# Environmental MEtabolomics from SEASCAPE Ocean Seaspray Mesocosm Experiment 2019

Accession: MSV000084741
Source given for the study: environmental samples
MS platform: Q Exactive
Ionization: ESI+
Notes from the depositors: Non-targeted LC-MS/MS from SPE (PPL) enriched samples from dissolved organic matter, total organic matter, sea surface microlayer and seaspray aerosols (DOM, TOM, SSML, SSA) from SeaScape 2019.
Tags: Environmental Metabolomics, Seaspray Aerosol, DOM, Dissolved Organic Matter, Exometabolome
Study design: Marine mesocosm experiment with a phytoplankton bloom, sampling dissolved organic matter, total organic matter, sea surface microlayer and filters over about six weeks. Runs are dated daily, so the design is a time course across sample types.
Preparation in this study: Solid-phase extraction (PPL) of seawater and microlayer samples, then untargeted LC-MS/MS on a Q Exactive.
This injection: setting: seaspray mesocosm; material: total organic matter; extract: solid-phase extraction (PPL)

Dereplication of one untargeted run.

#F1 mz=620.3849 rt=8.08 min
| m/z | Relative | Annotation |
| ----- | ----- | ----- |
| 59.0490 | 9 | C3H7O+ |
| 87.0436 | 5 | C4H7O2+ |
| 89.0595 | 29 | C4H9O2+ |
| 117.0545 | 100 | C5H9O3+ |
| 118.0580 | 5 |  |
| 122.0712 | 7 |  |
| 133.0859 | 17 | C6H13O3+ |
| 161.0812 | 6 | C7H13O4+ |
Assignment: C27H58NO14+; most likely C27H54O14 as [M+NH4]+. No structure assigned. (p = 0.99).
Chance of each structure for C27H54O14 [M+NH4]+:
CCOCCOCCOCCOCCOCCOCCOCCOCCOCCOCCOCCOCC(=O)OC 0.42
other 0.58

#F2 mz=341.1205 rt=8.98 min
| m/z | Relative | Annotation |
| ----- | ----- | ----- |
| 139.0000 | 3 | C4H4NaO4+ |
| 139.0729 | 1 |  |
| 157.0472 | 8 | C5H10NaO4+ |
| 157.0834 | 2 | C6H14NaO3+ |
| 225.0734 | 22 | C9H14NaO5+ |
| 255.0477 | 54 | C9H12NaO7+ (loss of C5H10O) |
| 255.0833 | 20 | C10H16NaO6+ (loss of C4H6O2) |
| 256.0509 | 3 |  |
| 256.0859 | 1 |  |
| 341.1222 | 100 | C14H22NaO8+ precursor |
Assignment: C14H22NaO8+; most likely C14H22O8 as [M+Na]+. No structure assigned. (p = 0.99)

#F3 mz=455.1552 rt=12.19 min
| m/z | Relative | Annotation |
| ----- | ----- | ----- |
| 113.0232 | 6 | C5H5O3+ |
| 133.0285 | 4 |  |
| 149.0235 | 25 | C8H5O3+ |
| 157.0497 | 31 | C7H9O4+ |
| 163.0392 | 31 | C9H7O3+ |
| 193.0497 | 38 | C10H9O4+ |
| 207.0654 | 100 | C11H11O4+ |
| 255.0864 | 8 | C12H15O6+ |
| 281.1023 | 66 | C14H17O6+ |
| 393.1184 | 25 | C19H21O9+ (loss of C2H6O2) |
Assignment: Ion formula probably C21H27O11+. (p = 0.77)

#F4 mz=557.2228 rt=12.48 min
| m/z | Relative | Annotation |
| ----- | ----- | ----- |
| 143.0341 | 11 | C6H7O4+ |
| 149.0235 | 35 | C8H5O3+ |
| 189.0549 | 19 | C11H9O3+ |
| 193.0498 | 100 | C10H9O4+ |
| 233.0811 | 9 | C13H13O4+ |
| 245.1022 | 12 | C11H17O6+ |
| 255.0867 | 16 | C12H15O6+ |
| 281.1024 | 21 | C14H17O6+ |
| 295.1181 | 21 | C15H19O6+ |
| 379.1028 | 31 | C18H19O9+ |
Assignment: Ion formula probably C26H37O13+. (p = 0.67)

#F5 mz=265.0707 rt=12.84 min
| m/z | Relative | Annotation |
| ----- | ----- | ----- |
| 117.0544 | 2 |  |
| 135.0442 | 4 | C8H7O2+ |
| 149.0234 | 35 | C8H5O3+ |
| 163.0391 | 43 | C9H7O3+ |
| 193.0497 | 4 | C10H9O4+ (loss of C3H4O2) |
| 205.1220 | 3 |  |
| 207.0653 | 15 | C11H11O4+ (loss of C2H2O2) |
| 221.0445 | 100 | C11H9O5+ (loss of C2H4O) |
| 239.0551 | 3 |  |
| 265.0713 | 76 | C13H13O6+ precursor |
Assignment: Composition C13H13O6+; not identified further. (p = 0.91)

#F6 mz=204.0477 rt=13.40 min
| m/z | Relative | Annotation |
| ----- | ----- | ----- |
| 148.0761 | 1 |  |
| 176.0529 | 40 | C10H10NS+ (loss of CO) |
| 189.0706 | 1 |  |
| 204.0478 | 100 | C11H10NOS+ precursor |
Assignment: Composition C11H10NOS+; not identified further. (p = 0.97)

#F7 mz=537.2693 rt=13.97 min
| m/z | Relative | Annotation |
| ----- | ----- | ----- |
| 79.0541 | 23 | C6H7+ |
| 91.0542 | 26 | C7H7+ |
| 97.0647 | 39 | C6H9O+ |
| 105.0699 | 31 | C8H9+ |
| 117.0699 | 25 | C9H9+ |
| 119.0856 | 48 | C9H11+ |
| 145.1013 | 100 | C11H13+ |
| 147.0804 | 40 | C10H11O+ |
| 173.0961 | 26 | C12H13O+ |
| 193.0500 | 31 | C10H9O4+ |
Assignment: Composition C28H41O10+; not identified further. (p = 0.97)

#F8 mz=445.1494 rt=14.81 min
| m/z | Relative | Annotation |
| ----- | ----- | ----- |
| 149.0236 | 100 | C8H5O3+ |
| 150.0268 | 26 |  |
| 163.0393 | 50 | C9H7O3+ |
| 164.0421 | 38 |  |
| 189.0550 | 24 | C11H9O3+ |
| 190.0584 | 23 |  |
| 193.0496 | 52 | C10H9O4+ |
| 196.1336 | 20 |  |
| 284.0856 | 24 |  |
| 324.1157 | 44 |  |
Assignment: C23H25O9+; most likely C23H24O9 as [M+H]+. No structure assigned. (p = 0.95)

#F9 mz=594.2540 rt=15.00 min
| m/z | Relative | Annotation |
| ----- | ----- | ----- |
| 149.0235 | 7 | C8H5O3+ |
| 152.1434 | 91 | C10H18N+ |
| 196.1349 | 7 |  |
| 208.1702 | 9 | C13H22NO+ |
| 224.2011 | 100 | C14H26NO+ |
| 250.2182 | 15 |  |
| 252.1967 | 15 | C15H26NO2+ |
| 362.0129 | 7 |  |
| 558.4656 | 13 |  |
| 576.4818 | 19 |  |
Assignment: Composition C29H40NO12+; not identified further. Another ion of the same compound would help confirm this. (p = 0.93)

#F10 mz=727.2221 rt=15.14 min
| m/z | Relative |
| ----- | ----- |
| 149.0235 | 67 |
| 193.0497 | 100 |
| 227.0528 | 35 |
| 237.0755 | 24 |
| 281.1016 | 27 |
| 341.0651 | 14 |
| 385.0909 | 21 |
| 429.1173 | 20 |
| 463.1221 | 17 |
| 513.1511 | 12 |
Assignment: Not annotated.

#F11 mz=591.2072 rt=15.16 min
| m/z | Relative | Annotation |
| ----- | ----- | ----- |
| 149.0235 | 100 | C8H5O3+ |
| 193.0496 | 40 | C10H9O4+ |
| 217.0861 | 34 | C13H13O3+ |
| 255.0861 | 8 | C12H15O6+ |
| 261.1125 | 8 | C15H17O4+ |
| 269.0656 | 12 | C12H13O7+ |
| 323.1494 | 9 | C17H23O6+ |
| 341.0659 | 16 | C18H13O7+ |
| 385.0915 | 7 | C20H17O8+ |
| 401.1245 | 8 | C21H21O8+ |
Assignment: Composition C29H35O13+; not identified further. (p = 0.93)

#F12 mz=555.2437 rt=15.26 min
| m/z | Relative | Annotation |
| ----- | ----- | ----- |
| 59.0490 | 9 | C3H7O+ |
| 69.0698 | 10 | C5H9+ |
| 143.0339 | 10 | C6H7O4+ |
| 149.0234 | 65 | C8H5O3+ |
| 189.0547 | 11 | C11H9O3+ |
| 193.0497 | 100 | C10H9O4+ |
| 217.0862 | 17 | C13H13O3+ |
| 235.0969 | 10 | C13H15O4+ |
| 255.0863 | 13 | C12H15O6+ |
| 377.1233 | 36 | C19H21O8+ |
Assignment: Ion formula probably C27H39O12+. (p = 0.82)

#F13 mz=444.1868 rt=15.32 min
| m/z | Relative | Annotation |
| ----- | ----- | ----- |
| 73.0647 | 100 | C4H9O+ |
| 87.0439 | 19 | C4H7O2+ |
| 145.0862 | 39 | C7H13O3+ |
| 149.0235 | 21 | C8H5O3+ |
| 163.0391 | 43 | C9H7O3+ |
| 193.0497 | 10 | C10H9O4+ |
| 207.0649 | 10 | C11H11O4+ |
| 221.0813 | 14 | C12H13O4+ |
| 283.0809 | 14 | C13H15O7+ |
| 323.1134 | 17 | C16H19O7+ |
Assignment: C20H30NO10+; most likely C20H26O10 as [M+NH4]+. No structure assigned. (p = 0.98)

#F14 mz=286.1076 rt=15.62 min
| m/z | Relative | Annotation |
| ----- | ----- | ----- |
| 214.1198 | 2 |  |
| 242.1117 | 3 |  |
| 258.0765 | 3 | C14H12NO4+ (loss of C2H4) |
| 268.0971 | 32 | C16H14NO3+ (loss of H2O) |
| 271.0635 | 1 |  |
| 286.1075 | 100 | C16H16NO4+ precursor |
Assignment: Composition C16H16NO4+; not identified further. (p = 0.99)

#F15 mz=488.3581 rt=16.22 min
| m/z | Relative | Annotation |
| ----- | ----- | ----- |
| 86.0962 | 4 |  |
| 104.1068 | 100 | C5H14NO+ |
| 105.1099 | 2 |  |
| 132.1019 | 32 | C6H14NO2+ |
| 178.1074 | 11 | C7H16NO4+ |
| 488.3586 | 29 | C26H50NO7+ precursor |
Assignment: Composition C26H50NO7+; not identified further. (p = 0.91)

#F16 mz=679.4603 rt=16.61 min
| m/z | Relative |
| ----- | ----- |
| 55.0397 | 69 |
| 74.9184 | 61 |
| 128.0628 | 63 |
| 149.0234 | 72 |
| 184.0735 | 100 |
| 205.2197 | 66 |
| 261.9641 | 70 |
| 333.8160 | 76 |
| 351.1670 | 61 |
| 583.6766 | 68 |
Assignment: Unassigned.

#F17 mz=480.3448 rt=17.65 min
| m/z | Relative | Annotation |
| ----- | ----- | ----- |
| 86.0962 | 12 | C5H12N+ |
| 104.1068 | 100 | C5H14NO+ |
| 105.1101 | 3 |  |
| 124.9998 | 10 | C2H6O4P+ |
| 184.0734 | 44 | C5H15NO4P+ |
| 480.3446 | 2 | C24H51NO6P+ precursor |
Assignment: Composition C24H51NO6P+; not identified further. Likely class: Glycerophospholipids. (p = 1.00)

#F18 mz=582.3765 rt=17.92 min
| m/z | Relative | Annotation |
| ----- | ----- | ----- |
| 86.0962 | 9 | C5H12N+ |
| 104.1069 | 33 | C5H14NO+ |
| 105.1102 | 4 |  |
| 124.9998 | 5 | C2H6O4P+ |
| 184.0734 | 100 | C5H15NO4P+ |
| 185.0771 | 13 |  |
Assignment: Composition C28H57NO9P+; not identified further. (p = 0.96)

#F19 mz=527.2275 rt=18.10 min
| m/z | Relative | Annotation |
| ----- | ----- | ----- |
| 69.0697 | 9 | C5H9+ |
| 149.0233 | 100 | C8H5O3+ |
| 167.0336 | 4 | C8H7O4+ |
| 189.0546 | 21 | C11H9O3+ |
| 207.0649 | 8 | C11H11O4+ |
| 217.0858 | 29 | C13H13O3+ |
| 235.0961 | 8 | C13H15O4+ |
| 253.1070 | 15 | C13H17O5+ |
| 383.1123 | 8 | C21H19O7+ |
| 401.1230 | 10 | C21H21O8+ |
Assignment: Ion formula probably C29H35O9+. (p = 0.64)

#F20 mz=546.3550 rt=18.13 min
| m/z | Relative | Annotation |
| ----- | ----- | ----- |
| 86.0975 | 7 |  |
| 104.1069 | 2 |  |
| 124.9999 | 5 | C2H6O4P+ |
| 184.0735 | 100 | C5H15NO4P+ |
| 185.0770 | 12 |  |
Assignment: Fragments are those of a lysophosphatidylcholine. Mass fits LPC 20:3, C28H52NO7P, as [M+H]+.

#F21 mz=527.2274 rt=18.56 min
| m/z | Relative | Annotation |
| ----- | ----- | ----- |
| 69.0697 | 9 | C5H9+ |
| 149.0234 | 100 | C8H5O3+ |
| 167.0339 | 4 | C8H7O4+ |
| 189.0547 | 23 | C11H9O3+ |
| 207.0652 | 9 | C11H11O4+ |
| 217.0860 | 32 | C13H13O3+ |
| 235.0966 | 7 | C13H15O4+ |
| 253.1071 | 17 | C13H17O5+ |
| 383.1124 | 8 | C21H19O7+ |
| 401.1234 | 9 | C21H21O8+ |
Assignment: Ion formula probably C29H35O9+. (p = 0.64)

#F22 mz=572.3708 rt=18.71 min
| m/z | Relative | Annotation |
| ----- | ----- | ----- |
| 86.0962 | 10 | C5H12N+ |
| 104.1068 | 36 | C5H14NO+ |
| 124.9998 | 6 | C2H6O4P+ |
| 184.0734 | 100 | C5H15NO4P+ |
Assignment: Fragments are those of a lysophosphatidylcholine. Mass fits LPC 22:4, C30H54NO7P, as [M+H]+.

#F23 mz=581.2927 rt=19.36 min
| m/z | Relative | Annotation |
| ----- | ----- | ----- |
| 237.0736 | 42 | C10H14NaO5+ |
| 255.0841 | 81 | C10H16NaO6+ |
| 353.0855 | 38 | C14H18NaO9+ |
| 353.1572 | 100 | C16H26NaO7+ |
| 354.1610 | 13 |  |
| 367.2090 | 30 | C18H32NaO6+ |
| 371.1680 | 23 | C16H28NaO8+ |
| 465.2094 | 40 | C22H34NaO9+ |
| 469.1682 | 23 | C20H30NaO11+ |
| 581.2945 | 22 | C28H46NaO11+ precursor |
Assignment: C28H46NaO11+; most likely C28H46O11 as [M+Na]+. No structure assigned. (p = 0.97)

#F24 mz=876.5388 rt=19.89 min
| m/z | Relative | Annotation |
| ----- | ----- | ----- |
| 73.0646 | 16 | C4H9O+ |
| 86.0963 | 14 | C5H12N+ |
| 87.0440 | 10 | C4H7O2+ |
| 104.1068 | 36 | C5H14NO+ |
| 124.9993 | 10 | C2H6O4P+ |
| 145.0859 | 45 | C7H13O3+ |
| 157.1011 | 3 |  |
| 184.0733 | 100 | C5H15NO4P+ |
| 264.2684 | 5 | C18H34N+ |
| 282.2782 | 8 | C18H36NO+ |
Assignment: Composition C48H79NO11P+; not identified further. (p = 0.95).
Chance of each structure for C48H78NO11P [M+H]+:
CCC=CCC=CCC=CCC=CCC=CCCCC(=O)OC(COC(=O)CCCC=CCC1C(O)CC(=O)C1C=CC(O)CCCCC)COP(=O)([O-])OCC[N+](C)(C)C 0.04
CCC=CCC=CCC=CCC=CCC=CCCCC(=O)OCC(COP(=O)([O-])OCC[N+](C)(C)C)OC(=O)CCCC=CCC1C(O)CC(=O)C1C=CC(O)CCCCC 0.04
CCC=CCC(O)C=CC=CCC=CC=CC(O)C=CCCCC(=O)OCC(COP(=O)([O-])OCC[N+](C)(C)C)OC(=O)CCCCCCCCc1oc(CCC)c(C)c1C 0.03
other 0.89

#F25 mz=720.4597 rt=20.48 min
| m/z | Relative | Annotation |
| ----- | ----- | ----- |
| 86.0964 | 17 | C5H12N+ |
| 104.1067 | 9 | C5H14NO+ |
| 124.9997 | 11 | C2H6O4P+ |
| 149.0043 | 5 |  |
| 161.0639 | 4 |  |
| 184.0737 | 100 | C5H15NO4P+ |
| 209.9395 | 5 |  |
| 273.7700 | 4 |  |
| 492.2221 | 5 |  |
| 617.0767 | 4 |  |
Assignment: phosphatidylcholine; PC 32:7; C40H66NO8P; [M+H]+.

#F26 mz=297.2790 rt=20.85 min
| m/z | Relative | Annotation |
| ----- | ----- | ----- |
| 69.0697 | 66 | C5H9+ |
| 81.0698 | 51 | C6H9+ |
| 83.0854 | 77 | C6H11+ |
| 95.0855 | 76 | C7H11+ |
| 97.1011 | 92 | C7H13+ |
| 109.1012 | 53 | C8H13+ |
| 121.1013 | 83 | C9H13+ |
| 135.1170 | 100 | C10H15+ |
| 149.1327 | 82 | C11H17+ |
| 247.2423 | 76 | C18H31+ (loss of CH6O2) |
Assignment: Composition C19H37O2+; not identified further. (p = 1.00)

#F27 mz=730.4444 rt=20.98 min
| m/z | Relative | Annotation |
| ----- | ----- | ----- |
| 67.0541 | 25 | C5H7+ |
| 79.0542 | 34 | C6H7+ |
| 81.0699 | 27 | C6H9+ |
| 91.0543 | 92 | C7H7+ |
| 93.0699 | 37 | C7H9+ |
| 105.0700 | 55 | C8H9+ |
| 119.0857 | 29 | C9H11+ |
| 131.0859 | 33 | C10H11+ |
| 133.1015 | 41 | C10H13+ |
| 184.0739 | 100 | C5H15NO4P+ |
Assignment: The ion is best explained as C41H65NO8P+.

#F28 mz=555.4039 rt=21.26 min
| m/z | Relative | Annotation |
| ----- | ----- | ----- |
| 81.0698 | 80 | C6H9+ |
| 95.0853 | 70 | C7H11+ |
| 121.1013 | 93 | C9H13+ |
| 133.1013 | 100 | C10H13+ |
| 135.1169 | 78 | C10H15+ |
| 145.1013 | 79 | C11H13+ |
| 147.1171 | 85 | C11H15+ |
| 159.1169 | 67 | C12H15+ |
| 463.3571 | 67 |  |
| 555.4091 | 97 | C35H55O5+ precursor |
Assignment: Level 3: related to the [M+H-H2O]+ ion of Alisol F 24-acetate, CC(=O)OC(C1CC(C)C2=C3CC(O)C4C5(C)CCC(=O)C(C)(C)C5CCC4(C)C3(C)CC2O1)C(C)(C)O, with +C3H6 (+42.0470 Da). (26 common, 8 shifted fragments) Ion formula C35H55O5+. The link is tentative.

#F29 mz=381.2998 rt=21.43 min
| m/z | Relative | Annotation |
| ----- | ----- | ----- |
| 67.0541 | 30 | C5H7+ |
| 69.0698 | 66 | C5H9+ |
| 81.0698 | 64 | C6H9+ |
| 83.0854 | 85 | C6H11+ |
| 95.0855 | 100 | C7H11+ |
| 97.1011 | 72 | C7H13+ |
| 109.1012 | 67 | C8H13+ |
| 111.1168 | 23 | C8H15+ |
| 121.1012 | 48 | C9H13+ |
| 135.1170 | 47 | C10H15+ |
Assignment: Composition C23H41O4+; not identified further. (p = 1.00)

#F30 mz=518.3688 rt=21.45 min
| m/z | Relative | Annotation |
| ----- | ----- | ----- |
| 81.0700 | 10 | C6H9+ |
| 95.0857 | 12 | C7H11+ |
| 117.0547 | 6 | C5H9O3+ |
| 119.0859 | 11 | C9H11+ |
| 121.1014 | 10 | C9H13+ |
| 133.1017 | 8 | C10H13+ |
| 159.0652 | 100 | C7H11O4+ |
| 265.2531 | 16 | C18H33O+ |
| 381.3002 | 43 | C23H41O4+ |
| 518.3749 | 10 | C27H52NO8+ precursor |
Assignment: C27H52NO8+; most likely C27H48O8 as [M+NH4]+. No structure assigned. (p = 0.98).
Chance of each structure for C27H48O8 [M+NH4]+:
2,3-diacetyloxypropyl 12-acetyloxyoctadecanoate, CCCCCCC(CCCCCCCCCCC(=O)OCC(COC(C)=O)OC(C)=O)OC(C)=O 0.45
1,3-diacetyloxypropan-2-yl 12-acetyloxyoctadecanoate, CCCCCCC(CCCCCCCCCCC(=O)OC(COC(C)=O)COC(C)=O)OC(C)=O 0.07
CCCCCCCC(CCCCCCCCCC(=O)OCC(COC(C)=O)OC(C)=O)OC(C)=O 0.06
2,3-diacetyloxypropyl 9-acetyloxyoctadecanoate, CCCCCCCCCC(CCCCCCCC(=O)OCC(COC(C)=O)OC(C)=O)OC(C)=O 0.04
1,3-diacetyloxypropan-2-yl 10-acetyloxyoctadecanoate, CCCCCCCCC(CCCCCCCCC(=O)OC(COC(C)=O)COC(C)=O)OC(C)=O 0.03
other 0.35

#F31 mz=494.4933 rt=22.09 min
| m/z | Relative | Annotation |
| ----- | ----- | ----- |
| 81.0699 | 7 | C6H9+ |
| 83.0855 | 4 |  |
| 95.0855 | 10 | C7H11+ |
| 109.1013 | 7 | C8H13+ |
| 238.2534 | 27 | C16H32N+ |
| 239.2570 | 4 |  |
| 256.2641 | 100 | C16H34NO+ |
| 257.2676 | 11 |  |
| 476.4837 | 9 | C32H62NO+ (loss of H2O) |
| 494.4942 | 44 | C32H64NO2+ precursor |
Assignment: Composition C32H64NO2+; not identified further. (p = 1.00)

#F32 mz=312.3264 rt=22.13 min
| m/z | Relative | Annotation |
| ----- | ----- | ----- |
| 74.0598 | 1 | C3H8NO+ |
| 85.1010 | 1 | C6H13+ |
| 88.0755 | 3 | C4H10NO+ |
| 102.0912 | 2 | C5H12NO+ |
| 117.0550 | 1 |  |
| 119.0234 | 1 |  |
| 135.1161 | 1 | C10H15+ |
| 284.0901 | 1 |  |
| 293.0037 | 1 |  |
| 312.3265 | 100 | C20H42NO+ precursor |
Assignment: C20H42NO+; most likely C20H41NO as [M+H]+. No structure assigned. (p = 0.95).
Chance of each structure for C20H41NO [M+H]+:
Icosanamide, CCCCCCCCCCCCCCCCCCCC(N)=O 0.46
4-hexadecylmorpholine, CCCCCCCCCCCCCCCCN1CCOCC1 0.26
other 0.28

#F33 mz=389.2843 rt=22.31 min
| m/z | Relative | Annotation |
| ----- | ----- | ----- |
| 83.0853 | 10 | C6H11+ |
| 123.0803 | 9 | C8H11O+ |
| 175.1482 | 7 | C13H19+ |
| 181.1014 | 13 | C14H13+ |
| 223.1119 | 15 | C16H15O+ |
| 235.1481 | 7 | C18H19+ |
| 263.1433 | 9 | C19H19O+ |
| 275.1432 | 7 | C20H19O+ |
| 374.2604 | 21 | C27H34O+• |
| 389.2848 | 100 | C28H37O+ precursor |
Assignment: Ion formula probably C28H37O+. Another ion of the same compound would help confirm this. (p = 0.52)

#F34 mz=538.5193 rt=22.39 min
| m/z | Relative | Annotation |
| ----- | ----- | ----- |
| 60.0441 | 11 | C2H6NO+ |
| 81.0697 | 15 | C6H9+ |
| 95.0854 | 15 | C7H11+ |
| 107.0852 | 12 | C8H11+ |
| 121.1011 | 21 | C9H13+ |
| 135.1169 | 15 | C10H15+ |
| 256.2635 | 89 | C16H34NO+ |
| 264.2685 | 44 | C18H34N+ |
| 282.2791 | 100 | C18H36NO+ |
| 520.5250 | 39 |  |
Assignment: [M+H]+ of Cer 18:1;O2/16:0, C34H67NO3 (rule-based lipid annotation).

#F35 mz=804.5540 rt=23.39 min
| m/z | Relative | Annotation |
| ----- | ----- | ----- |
| 53.0501 | 3 |  |
| 64.0661 | 3 |  |
| 68.9061 | 4 |  |
| 86.0962 | 27 | C5H12N+ |
| 124.9997 | 20 | C2H6O4P+ |
| 184.0734 | 100 | C5H15NO4P+ |
| 225.1876 | 3 |  |
| 625.6713 | 3 |  |
| 649.7076 | 3 |  |
| 708.9238 | 5 |  |
Assignment: Lipid: PC 38:7 (C46H78NO8P, [M+H]+).

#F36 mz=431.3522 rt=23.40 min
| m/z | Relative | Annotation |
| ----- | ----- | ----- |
| 151.0755 | 31 | C9H11O2+ |
| 165.0549 | 14 | C9H9O3+ |
| 165.0911 | 11 | C10H13O2+ |
| 167.0704 | 100 | C9H11O3+ |
| 179.0705 | 9 | C10H11O3+ |
| 189.0912 | 10 | C12H13O2+ |
| 193.0863 | 17 | C11H13O3+ |
| 203.1070 | 9 | C13H15O2+ |
| 207.1019 | 21 | C12H15O3+ |
| 221.1173 | 10 | C13H17O3+ |
Assignment: Composition C28H47O3+; not identified further. (p = 0.99)

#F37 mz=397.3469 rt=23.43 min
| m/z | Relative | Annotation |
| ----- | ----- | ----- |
| 81.0699 | 12 | C6H9+ |
| 83.0855 | 8 | C6H11+ |
| 95.0856 | 12 | C7H11+ |
| 97.0647 | 86 | C6H9O+ |
| 109.0647 | 100 | C7H9O+ |
| 109.1015 | 15 | C8H13+ |
| 123.0805 | 11 | C8H11O+ |
| 299.2404 | 7 |  |
| 313.2565 | 8 |  |
| 397.3509 | 18 | C28H45O+ precursor |
Assignment: C28H45O+; most likely C28H44O as [M+H]+. No structure assigned. (p = 0.94).
Chance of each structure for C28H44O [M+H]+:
Ergosta-4,24(28)-dien-3-one, C=C(CCC(C)C1CCC2C3CCC4=CC(=O)CCC4(C)C3CCC12C)C(C)C 0.30
CCC(C=CCC1CCC2C3CCC4=CC(=O)CCC4(C)C3CCC12C)C(C)C 0.04
other 0.66

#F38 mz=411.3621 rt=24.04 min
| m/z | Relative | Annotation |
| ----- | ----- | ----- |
| 69.0697 | 11 | C5H9+ |
| 83.0852 | 7 | C6H11+ |
| 95.0851 | 9 | C7H11+ |
| 97.0646 | 79 | C6H9O+ |
| 97.1010 | 12 | C7H13+ |
| 109.0647 | 100 | C7H9O+ |
| 109.1007 | 9 | C8H13+ |
| 121.1010 | 7 | C9H13+ |
| 123.0808 | 9 | C8H11O+ |
| 411.3625 | 17 | C29H47O+ precursor |
Assignment: C29H47O+; most likely C29H46O as [M+H]+. No structure assigned. (p = 0.98).
Chance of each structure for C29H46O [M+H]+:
Stigmasta-4,22-dien-3-one, CCC(C=CC(C)C1CCC2C3CCC4=CC(=O)CCC4(C)C3CCC12C)C(C)C 0.21
C=C(CCC(C)C1CCC2C3CCC4=CC(=O)CCC4(C)C3CCC12C)C(C)CC 0.03
other 0.76
